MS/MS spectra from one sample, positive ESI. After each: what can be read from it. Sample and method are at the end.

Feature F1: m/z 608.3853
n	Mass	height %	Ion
1	89.060	100	C4H9O2+ from *CCOCCO
2	133.086	43	C6H13O3+ from *CCOCCOCCO
3	87.045	11	C4H7O2+
4	177.112	8	C8H17O4+ from *CCOCCOCCOCCO
Interpretation: [M+NH4]+ of C26H54O14: HO-PEG13-OH, OCCOCCOCCOCCOCCOCCOCCOCCOCCOCCOCCOCCOCCO. Likely class: Organooxygen compounds. RT 3.9 min.
Possible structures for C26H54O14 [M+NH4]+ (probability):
  HO-PEG13-OH, OCCOCCOCCOCCOCCOCCOCCOCCOCCOCCOCCOCCOCCO (0.97)
  none of these (0.03)

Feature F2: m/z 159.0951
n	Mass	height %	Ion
1	86.097	100	C5H12N+ (C2H3NS lost)
2	128.053	82	C6H10NS+ (CH5N lost)
3	159.095	17	C7H15N2S+ (precursor)
4	55.935	14
5	69.070	9	C5H9+ (C2H6N2S lost)
6	128.951	9
7	146.961	9
8	74.006	6	C2H4NS+ (C5H11N lost)
9	153.956	5
10	135.945	4
Interpretation: Ion C7H15N2S+, likely [M+H]+ of C7H14N2S; structure open. RT 3.9 min.
Possible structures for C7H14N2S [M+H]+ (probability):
  N-methylpiperidine-1-carbothioamide, CNC(=S)N1CCCCC1 (0.46)
  none of these (0.54)

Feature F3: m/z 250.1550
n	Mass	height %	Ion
1	205.097	100	C11H13N2O2+ (C2H7N lost)
2	72.045	84	C3H6NO+ (C10H14N2O lost)
3	85.077	49	C4H9N2+ (C9H11NO2 lost)
4	250.155	24	C13H20N3O2+ (precursor)
5	177.102	22	C10H13N2O+ (C3H7NO lost)
6	134.060	3
Interpretation: The ion is C13H20N3O2+. RT 3.9 min.

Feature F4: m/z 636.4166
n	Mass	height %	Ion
1	89.060	100	C4H9O2+
2	133.086	48	C6H13O3+
3	87.045	13	C4H7O2+
4	177.112	9	C8H17O4+
Interpretation: Ion C28H62NO14+, likely [M+NH4]+ of C28H58O14; structure open. Likely class: Organooxygen compounds. RT 3.9 min.
Possible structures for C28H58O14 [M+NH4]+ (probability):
  CCOCCOCCOCCOCCOCCOCCOCCOCCOCCOCCOCCOCCOCCO (0.19)
  OCCOCCOCCOCCOCCOCCOCCCCOCCOCCOCCOCCOCCOCCO (in silico) (0.13)
  none of these (0.68)

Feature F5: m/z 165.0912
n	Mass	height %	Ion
1	105.070	100	C8H9+ (C2H4O2 lost)
2	165.091	36	C10H13O2+ (precursor)
3	121.065	36	C8H9O+ (C2H4O lost)
4	108.081	12
5	147.080	12	C10H11O+ (H2O lost)
6	134.060	11
7	123.081	5	C8H11O+ (C2H2O lost)
8	72.045	4
Interpretation: The ion is C10H13O2+. RT 4.0 min.

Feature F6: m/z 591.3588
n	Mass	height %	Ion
1	89.060	100	C4H9O2+
2	133.086	31	C6H13O3+
3	87.045	13	C4H7O2+
4	177.112	4	C8H17O4+
5	74.097	3
Interpretation: Level 3: C26H54O14 | [M+H]+ | HO-PEG13-OH or isomer | OCCOCCOCCOCCOCCOCCOCCOCCOCCOCCOCCOCCOCCO. RT 3.9 min.

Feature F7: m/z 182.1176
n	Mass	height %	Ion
1	154.123	100	C9H16NO+ (CO lost)
2	182.118	63	C10H16NO2+ (precursor)
3	130.982	31
4	158.977	27
5	153.978	20
6	116.966	9
7	69.034	8	C4H5O+ (C6H11NO lost)
8	72.045	8	C3H6NO+ (C7H10O lost)
9	100.113	5	C6H14N+ (C4H2O2 lost)
10	122.105	5
11	110.060	4	C6H8NO+ (C4H8O lost)
12	139.982	4
13	112.076	3
14	167.040	3
15	109.065	3
16	83.086	3
17	149.029	3
18	138.985	3
19	122.006	3
20	81.070	3
Interpretation: The ion is C10H16NO2+. RT 3.9 min.
Possible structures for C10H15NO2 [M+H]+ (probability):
  ethypicone, CCC1(CC)C(=O)NC=C(C)C1=O (0.16)
  2-ethenyl-4-pentyl-4H-1,3-oxazol-5-one, C=CC1=NC(CCCCC)C(=O)O1 (0.03)
  CC1CC(C)C2=C1OCC(=O)N2C (0.03)
  none of these (0.78)

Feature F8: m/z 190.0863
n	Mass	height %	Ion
1	97.029	100	C5H5O2+ (C6H7N lost)
2	172.076	63	C11H10NO+ (H2O lost)
3	190.086	33	C11H12NO2+ (precursor)
4	93.058	28	C6H7N+•
5	144.081	15	C10H10N+ (CH2O2 lost)
6	167.055	13
7	94.066	10	C6H8N+ (C5H4O2 lost)
8	69.034	9	C4H5O+ (C7H7NO lost)
9	169.035	6
10	162.091	4
Interpretation: Ion C11H12NO2+, likely [M+H]+ of C11H11NO2; structure open. RT 3.9 min.
Possible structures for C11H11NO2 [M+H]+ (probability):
  4-(anilinomethyl)-2H-furan-5-one, O=C1OCC=C1CNc1ccccc1 (0.10)
  none of these (0.90)

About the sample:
Mass spectrometer: Q Exactive HF
Study design: Exo-metabolomics of culture supernatant from iron oxidizing bacteria, compared with medium blanks. Supernatants were solid phase extracted and analysed by untargeted LC-MS/MS.
Preparation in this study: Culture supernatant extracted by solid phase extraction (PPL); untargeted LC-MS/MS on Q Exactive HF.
Extract: solid phase extraction (PPL)
Material: culture supernatant
Title: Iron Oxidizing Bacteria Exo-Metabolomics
Tags: Non-targeted Metabolomics, Iron Oxidizing Bacteria, Exo-Metabolome
